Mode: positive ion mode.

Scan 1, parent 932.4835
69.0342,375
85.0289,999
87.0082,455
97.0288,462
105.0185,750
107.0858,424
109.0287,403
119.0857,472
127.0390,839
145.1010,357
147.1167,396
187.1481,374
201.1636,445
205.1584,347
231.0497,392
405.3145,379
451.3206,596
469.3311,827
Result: Likely formula C45H70O19 ([M+NH4]+, ion C45H74NO19+). CE 27.5.
Peaks:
469.3311 = C30H45O4+
451.3206 = C30H43O3+
405.3145 = C29H41O+
231.0497 = C9H11O7+
205.1584 = C14H21O+
201.1636 = C15H21+
187.1481 = C14H19+
147.1167 = C11H15+
145.1010 = C11H13+
127.0390 = C6H7O3+
119.0857 = C9H11+
109.0287 = C6H5O2+
107.0858 = C8H11+
105.0185 = C3H5O4+
97.0288 = C5H5O2+
87.0082 = C3H3O3+
85.0289 = C4H5O2+
69.0342 = C4H5O+

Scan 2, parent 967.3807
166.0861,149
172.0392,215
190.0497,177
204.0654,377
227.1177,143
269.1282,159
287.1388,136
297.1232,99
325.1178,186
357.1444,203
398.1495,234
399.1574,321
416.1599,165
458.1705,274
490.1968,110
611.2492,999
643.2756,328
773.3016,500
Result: Likely formula C47H58N4O18 ([M+H]+, ion C47H59N4O18+). Likely class: Tetrapyrroles and derivatives. CE 27.5.
Peaks:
490.1968 = C27H28N3O6+
458.1705 = C26H24N3O5+
416.1599 = C24H22N3O4+
399.1574 = C24H21N3O3+•
398.1495 = C24H20N3O3+
357.1444 = C19H21N2O5+
325.1178 = C18H17N2O4+
297.1232 = C17H17N2O3+
287.1388 = C16H19N2O3+
269.1282 = C16H17N2O2+
227.1177 = C14H15N2O+
204.0654 = C11H10NO3+
190.0497 = C10H8NO3+
172.0392 = C10H6NO2+
166.0861 = C9H12NO2+

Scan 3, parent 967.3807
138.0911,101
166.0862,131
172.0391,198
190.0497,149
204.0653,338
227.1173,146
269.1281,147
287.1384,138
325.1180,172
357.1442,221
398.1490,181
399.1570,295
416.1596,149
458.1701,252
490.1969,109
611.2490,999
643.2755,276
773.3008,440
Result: Likely formula C47H58N4O18 ([M+H]+, ion C47H59N4O18+). Likely class: Tetrapyrroles and derivatives. CE 27.5.
Peaks:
490.1969 = C27H28N3O6+
458.1701 = C26H24N3O5+
416.1596 = C24H22N3O4+
399.1570 = C24H21N3O3+•
398.1490 = C24H20N3O3+
357.1442 = C19H21N2O5+
325.1180 = C18H17N2O4+
287.1384 = C16H19N2O3+
269.1281 = C16H17N2O2+
227.1173 = C14H15N2O+
204.0653 = C11H10NO3+
190.0497 = C10H8NO3+
172.0391 = C10H6NO2+
166.0862 = C9H12NO2+
138.0911 = C8H12NO+

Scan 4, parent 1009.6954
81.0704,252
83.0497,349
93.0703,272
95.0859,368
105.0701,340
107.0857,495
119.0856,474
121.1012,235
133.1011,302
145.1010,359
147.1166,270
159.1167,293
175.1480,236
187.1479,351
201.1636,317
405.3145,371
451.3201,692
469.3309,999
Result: The ion is C60H97O12+. CE 27.5.
Peaks:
469.3309 = C30H45O4+
451.3201 = C30H43O3+
405.3145 = C29H41O+
201.1636 = C15H21+
187.1479 = C14H19+
175.1480 = C13H19+
159.1167 = C12H15+
147.1166 = C11H15+
145.1010 = C11H13+
133.1011 = C10H13+
121.1012 = C9H13+
119.0856 = C9H11+
107.0857 = C8H11+
105.0701 = C8H9+
95.0859 = C7H11+
93.0703 = C7H9+
83.0497 = C5H7O+
81.0704 = C6H9+

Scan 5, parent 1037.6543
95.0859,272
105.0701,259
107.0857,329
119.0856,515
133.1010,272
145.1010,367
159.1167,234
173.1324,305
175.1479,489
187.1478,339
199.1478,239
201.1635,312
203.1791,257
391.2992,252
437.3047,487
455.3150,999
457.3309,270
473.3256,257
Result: The ion is C60H93O14+. CE 27.5.
Peaks:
473.3256 = C29H45O5+
457.3309 = C29H45O4+
455.3150 = C29H43O4+
437.3047 = C29H41O3+
391.2992 = C28H39O+
203.1791 = C15H23+
201.1635 = C15H21+
199.1478 = C15H19+
187.1478 = C14H19+
175.1479 = C13H19+
173.1324 = C13H17+
159.1167 = C12H15+
145.1010 = C11H13+
133.1010 = C10H13+
119.0856 = C9H11+
107.0857 = C8H11+
105.0701 = C8H9+
95.0859 = C7H11+

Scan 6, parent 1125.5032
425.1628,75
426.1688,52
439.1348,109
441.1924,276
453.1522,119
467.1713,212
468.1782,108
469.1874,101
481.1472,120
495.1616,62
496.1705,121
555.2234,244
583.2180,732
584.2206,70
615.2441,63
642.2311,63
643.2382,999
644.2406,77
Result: No annotation. CE 27.5.

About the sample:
Organism listed for the study: Catalpa ovata
Acquired on: Q Exactive
Study: Reference metabolome of Catalpa ovata, several tissues, redundant spectra removed
